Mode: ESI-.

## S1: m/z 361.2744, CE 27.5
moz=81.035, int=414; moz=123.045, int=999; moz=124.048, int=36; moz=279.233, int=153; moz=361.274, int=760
Likely formula C23H38O3 ([M-H]-, ion C23H37O3-). Confidence 1.00.
Ranked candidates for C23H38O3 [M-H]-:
2-Heptadecanone, 1-(3,5-dihydroxyphenyl)-, CCCCCCCCCCCCCCCC(=O)Cc1cc(O)cc(O)c1 (0.48)
something else (0.52)
Annotated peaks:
81.035 C5H5O-
123.045 C7H7O2-
279.233 C18H31O2-
361.274 precursor

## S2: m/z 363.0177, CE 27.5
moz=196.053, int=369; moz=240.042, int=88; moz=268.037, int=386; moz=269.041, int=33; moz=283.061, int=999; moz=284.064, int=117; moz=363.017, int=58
Likely formula C16H12O8S ([M-H]-, ion C16H11O8S-). Confidence 0.97.
Annotated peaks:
196.053 C13H8O2-•
283.061 C16H11O5-
363.017 precursor

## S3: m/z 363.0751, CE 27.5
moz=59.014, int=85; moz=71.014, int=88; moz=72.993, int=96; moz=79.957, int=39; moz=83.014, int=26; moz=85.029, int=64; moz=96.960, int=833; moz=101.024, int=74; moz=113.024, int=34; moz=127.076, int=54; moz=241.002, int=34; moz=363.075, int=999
Likely formula C14H20O9S ([M-H]-, ion C14H19O9S-). Confidence 0.96.
Ranked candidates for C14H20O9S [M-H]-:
O=S(=O)(O)OC1C(OCCc2ccccc2)OC(CO)C(O)C1O (in silico) (0.09)
O=S(=O)(O)OC1C(O)C(CO)OC(OCCc2ccccc2)C1O (in silico) (0.04)
something else (0.87)
Annotated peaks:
59.014 C2H3O2-
71.014 C3H3O2-
72.993 C2HO3-
85.029 C4H5O2-
96.960 HO4S-
101.024 C4H5O3-
113.024 C5H5O3-
127.076 C7H11O2-
241.002 C6H9O8S-
363.075 precursor

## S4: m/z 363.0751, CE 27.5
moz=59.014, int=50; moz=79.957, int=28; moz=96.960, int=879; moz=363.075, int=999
Likely formula C14H20O9S ([M-H]-, ion C14H19O9S-). Confidence 0.99.
Ranked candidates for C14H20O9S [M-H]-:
O=S(=O)(O)OC1C(OCCc2ccccc2)OC(CO)C(O)C1O (in silico) (0.09)
O=S(=O)(O)OC1C(O)C(CO)OC(OCCc2ccccc2)C1O (in silico) (0.04)
something else (0.87)
Annotated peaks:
59.014 C2H3O2-
96.960 HO4S-
363.075 precursor

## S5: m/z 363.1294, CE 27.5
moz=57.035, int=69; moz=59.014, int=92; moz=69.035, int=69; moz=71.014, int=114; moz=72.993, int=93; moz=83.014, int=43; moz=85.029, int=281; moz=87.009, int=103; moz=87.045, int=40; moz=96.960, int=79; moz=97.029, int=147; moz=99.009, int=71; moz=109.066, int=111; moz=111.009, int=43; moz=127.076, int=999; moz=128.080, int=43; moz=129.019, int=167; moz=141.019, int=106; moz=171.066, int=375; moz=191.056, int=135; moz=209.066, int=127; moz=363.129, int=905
Likely formula C15H24O10 ([M-H]-, ion C15H23O10-). Confidence 0.99.
Annotated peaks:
57.035 C3H5O-
59.014 C2H3O2-
69.035 C4H5O-
71.014 C3H3O2-
72.993 C2HO3-
83.014 C4H3O2-
85.029 C4H5O2-
87.009 C3H3O3-
87.045 C4H7O2-
97.029 C5H5O2-
99.009 C4H3O3-
109.066 C7H9O-
111.009 C5H3O3-
127.076 C7H11O2-
129.019 C5H5O4-
141.019 C6H5O4-
171.066 C8H11O4-
191.056 C7H11O6-
209.066 C7H13O7-
363.129 precursor

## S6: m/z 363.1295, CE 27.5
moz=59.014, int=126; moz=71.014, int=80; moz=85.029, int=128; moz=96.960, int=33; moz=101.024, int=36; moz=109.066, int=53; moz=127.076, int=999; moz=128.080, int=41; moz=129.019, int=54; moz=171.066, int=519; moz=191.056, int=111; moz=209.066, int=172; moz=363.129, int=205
Likely formula C15H24O10 ([M-H]-, ion C15H23O10-). Confidence 0.99.
Annotated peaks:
59.014 C2H3O2-
71.014 C3H3O2-
85.029 C4H5O2-
109.066 C7H9O-
127.076 C7H11O2-
129.019 C5H5O4-
171.066 C8H11O4-
191.056 C7H11O6-
209.066 C7H13O7-
363.129 precursor

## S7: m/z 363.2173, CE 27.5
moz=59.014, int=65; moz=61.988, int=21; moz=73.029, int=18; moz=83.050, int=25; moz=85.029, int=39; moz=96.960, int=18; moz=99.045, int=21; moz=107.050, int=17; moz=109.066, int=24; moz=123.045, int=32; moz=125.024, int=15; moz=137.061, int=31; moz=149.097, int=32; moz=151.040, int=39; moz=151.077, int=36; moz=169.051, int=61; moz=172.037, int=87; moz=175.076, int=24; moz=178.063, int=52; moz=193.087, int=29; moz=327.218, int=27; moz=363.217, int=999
Composition C21H31O5-; not identified further. Confidence 1.00.
Annotated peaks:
59.014 C2H3O2-
73.029 C3H5O2-
83.050 C5H7O-
85.029 C4H5O2-
99.045 C5H7O2-
107.050 C7H7O-
109.066 C7H9O-
123.045 C7H7O2-
125.024 C6H5O3-
137.061 C8H9O2-
149.097 C10H13O-
151.040 C8H7O3-
151.077 C9H11O2-
169.051 C8H9O4-
172.037 C7H8O5-•
175.076 C11H11O2-
178.063 C10H10O3-•
193.087 C11H13O3-
363.217 precursor

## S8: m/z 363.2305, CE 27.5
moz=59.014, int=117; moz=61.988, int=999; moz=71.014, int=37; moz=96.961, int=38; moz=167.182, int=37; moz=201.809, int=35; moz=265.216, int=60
No confident match or formula.

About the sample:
Species named by the depositors: Bassia scoparia
Acquired on: Q Exactive
Project: Reference metabolome of Bassia scoparia, several tissues, redundant spectra removed
